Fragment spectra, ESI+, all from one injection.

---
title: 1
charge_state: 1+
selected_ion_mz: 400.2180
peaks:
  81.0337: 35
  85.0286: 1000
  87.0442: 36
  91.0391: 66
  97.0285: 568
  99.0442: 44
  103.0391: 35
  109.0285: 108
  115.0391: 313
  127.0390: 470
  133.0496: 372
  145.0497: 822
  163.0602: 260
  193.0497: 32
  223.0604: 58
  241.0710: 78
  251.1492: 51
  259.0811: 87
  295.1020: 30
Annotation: Likely formula C16H30O10 ([M+NH4]+, ion C16H34NO10+). Class: Fatty Acyls. RT = 2.0 min.
Annotated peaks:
85.0286: C4H5O2+
91.0391: C3H7O3+
97.0285: C5H5O2+
99.0442: C5H7O2+
109.0285: C6H5O2+
115.0391: C5H7O3+
127.0390: C6H7O3+
133.0496: C5H9O4+
145.0497: C6H9O4+
163.0602: C6H11O5+
251.1492: C11H23O6+ (loss of C5H11NO4)
Possible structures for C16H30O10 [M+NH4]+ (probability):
CC(C)CCOC1OC(COC2OCC(O)C(O)C2O)C(O)C(O)C1O (0.13)
CCCCCOC1OC(COC2OCC(O)C(O)C2O)C(O)C(O)C1O (in silico) (0.07)
not listed (0.80)

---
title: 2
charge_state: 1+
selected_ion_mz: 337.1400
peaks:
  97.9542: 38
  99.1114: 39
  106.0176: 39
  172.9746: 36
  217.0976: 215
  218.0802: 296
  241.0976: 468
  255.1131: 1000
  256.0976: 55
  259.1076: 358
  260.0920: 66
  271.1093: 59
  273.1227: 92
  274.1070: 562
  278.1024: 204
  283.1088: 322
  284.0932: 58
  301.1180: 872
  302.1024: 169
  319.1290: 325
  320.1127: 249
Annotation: Ion formula C16H21N2O6+; adduct and structure open. RT = 2.1 min.
Annotated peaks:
217.0976: C12H13N2O2+ (loss of C4H8O4)
241.0976: C14H13N2O2+ (loss of C2H8O4)
255.1131: C15H15N2O2+ (loss of CH6O4)
256.0976: C15H14NO3+ (loss of CH7NO3)
259.1076: C14H15N2O3+ (loss of C2H6O3)
260.0920: C14H14NO4+ (loss of C2H7NO2)
273.1227: C15H17N2O3+ (loss of CH2O2 + H2O)
274.1070: C15H16NO4+ (loss of CH5NO2)
278.1024: C14H16NO5+ (loss of C2H5NO)
283.1088: C16H15N2O3+ (loss of 3 H2O)
284.0932: C16H14NO4+ (loss of 2 H2O + NH3)
301.1180: C16H17N2O4+ (loss of 2 H2O)
302.1024: C16H16NO5+ (loss of H2O + NH3)
319.1290: C16H19N2O5+ (loss of H2O)
320.1127: C16H18NO6+ (loss of NH3)

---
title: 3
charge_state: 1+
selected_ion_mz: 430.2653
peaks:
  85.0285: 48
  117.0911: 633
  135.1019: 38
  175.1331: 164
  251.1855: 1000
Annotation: Likely formula C18H36O10 ([M+NH4]+, ion C18H40NO10+). Class: Organooxygen compounds. RT = 2.1 min.
Annotated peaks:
85.0285: C4H5O2+
117.0911: C6H13O2+
175.1331: C9H19O3+
251.1855: C12H27O5+ (loss of C6H13NO5)

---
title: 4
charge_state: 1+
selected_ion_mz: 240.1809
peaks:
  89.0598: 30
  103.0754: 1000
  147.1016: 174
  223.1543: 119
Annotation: [M+NH4]+ of C10H22O5: Tetraglyme, COCCOCCOCCOCCOC. Class: Organooxygen compounds. RT = 1.9 min.
Annotated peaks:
103.0754: C5H11O2+ (loss of C5H15NO3)
147.1016: C7H15O3+ (loss of C3H11NO2)
223.1543: C10H23O5+ (loss of NH3)
Possible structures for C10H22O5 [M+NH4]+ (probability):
Tetraglyme, COCCOCCOCCOCCOC (0.97)
not listed (0.03)

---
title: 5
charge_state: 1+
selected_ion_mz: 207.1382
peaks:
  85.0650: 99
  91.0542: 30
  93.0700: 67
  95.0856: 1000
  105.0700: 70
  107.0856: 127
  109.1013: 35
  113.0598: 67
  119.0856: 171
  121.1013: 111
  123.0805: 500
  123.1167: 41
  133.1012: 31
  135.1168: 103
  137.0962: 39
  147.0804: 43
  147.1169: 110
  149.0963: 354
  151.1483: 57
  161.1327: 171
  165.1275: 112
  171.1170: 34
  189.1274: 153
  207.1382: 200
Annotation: Ion formula C13H19O2+; adduct and structure open. RT = 2.0 min.
Annotated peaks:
85.0650: C5H9O+ (loss of C8H10O)
93.0700: C7H9+ (loss of C6H10O2)
95.0856: C7H11+ (loss of C6H8O2)
105.0700: C8H9+ (loss of C5H10O2)
107.0856: C8H11+ (loss of C5H8O2)
113.0598: C6H9O2+ (loss of C7H10)
119.0856: C9H11+ (loss of C4H8O2)
121.1013: C9H13+ (loss of C4H6O2)
123.0805: C8H11O+ (loss of C5H8O)
123.1167: C9H15+ (loss of C4H4O2)
135.1168: C10H15+ (loss of C3H4O2)
147.0804: C10H11O+ (loss of C3H8O)
147.1169: C11H15+ (loss of C2H4O2)
149.0963: C10H13O+ (loss of C3H6O)
151.1483: C11H19+ (loss of C2O2)
161.1327: C12H17+ (loss of CH2O2)
165.1275: C11H17O+ (loss of C2H2O)
189.1274: C13H17O+ (loss of H2O)
207.1382: C13H19O2+ precursor

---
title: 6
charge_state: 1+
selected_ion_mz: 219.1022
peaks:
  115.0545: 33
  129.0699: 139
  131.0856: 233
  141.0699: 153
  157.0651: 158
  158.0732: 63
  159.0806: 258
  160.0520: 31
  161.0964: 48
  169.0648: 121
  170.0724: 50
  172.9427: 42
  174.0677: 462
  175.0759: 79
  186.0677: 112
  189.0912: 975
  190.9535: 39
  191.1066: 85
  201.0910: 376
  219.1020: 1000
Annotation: Ion formula C13H15O3+; adduct and structure open. RT = 2.1 min.
Annotated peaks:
129.0699: C10H9+ (loss of C3H6O3)
131.0856: C10H11+ (loss of C3H4O3)
141.0699: C11H9+ (loss of C2H6O3)
157.0651: C11H9O+ (loss of C2H6O2)
159.0806: C11H11O+ (loss of C2H4O2)
161.0964: C11H13O+ (loss of C2H2O2)
169.0648: C12H9O+ (loss of CH6O2)
174.0677: C11H10O2+•
175.0759: C11H11O2+ (loss of C2H4O)
186.0677: C12H10O2+•
189.0912: C12H13O2+ (loss of CH2O)
191.1066: C12H15O2+ (loss of CO)
201.0910: C13H13O2+ (loss of H2O)
219.1020: C13H15O3+ precursor

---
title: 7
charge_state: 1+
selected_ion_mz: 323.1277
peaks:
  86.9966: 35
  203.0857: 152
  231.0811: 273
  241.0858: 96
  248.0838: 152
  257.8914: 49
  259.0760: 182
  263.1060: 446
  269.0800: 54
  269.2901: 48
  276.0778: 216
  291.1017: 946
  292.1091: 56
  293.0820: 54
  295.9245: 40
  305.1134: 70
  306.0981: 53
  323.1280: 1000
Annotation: Ion formula C20H19O4+; adduct and structure open. RT = 1.9 min.
Annotated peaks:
203.0857: C16H11+ (loss of C4H8O4)
231.0811: C17H11O+ (loss of C3H8O3)
241.0858: C15H13O3+ (loss of C5H6O)
248.0838: C17H12O2+•
259.0760: C18H11O2+ (loss of C2H8O2)
263.1060: C18H15O2+ (loss of C2H4O2)
269.0800: C16H13O4+ (loss of C4H6)
276.0778: C18H12O3+•
291.1017: C19H15O3+ (loss of CH4O)
293.0820: C18H13O4+ (loss of C2H6)
323.1280: C20H19O4+ precursor

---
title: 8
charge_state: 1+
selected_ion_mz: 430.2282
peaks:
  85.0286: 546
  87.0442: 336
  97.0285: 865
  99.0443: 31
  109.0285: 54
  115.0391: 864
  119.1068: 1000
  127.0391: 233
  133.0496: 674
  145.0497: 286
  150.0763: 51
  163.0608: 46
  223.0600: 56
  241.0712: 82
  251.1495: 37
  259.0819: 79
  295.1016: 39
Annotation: Level 3: related to the [M+NH4]+ ion of 3-Hexenylvicianoside, CCC=CCCOC1OC(COC2OCC(O)C(O)C2O)C(O)C(O)C1O, with +H2O (+18.0106 Da). That gives C17H36NO11+. The link is tentative. RT = 2.0 min.
Annotated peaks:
85.0286: C4H5O2+
87.0442: C4H7O2+
97.0285: C5H5O2+
99.0443: C5H7O2+
109.0285: C6H5O2+
115.0391: C5H7O3+
119.1068: C6H15O2+
127.0391: C6H7O3+
133.0496: C5H9O4+
145.0497: C6H9O4+
150.0763: C5H12NO4+
163.0608: C6H11O5+
223.0600: C11H11O5+
251.1495: C11H23O6+ (loss of C6H13NO5)

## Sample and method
Organism or sample type: Cucumis melo
Acquired on: Q Exactive
Material: leaf 6
Treatment: Bacillus FZB42
Project: bacterized plants
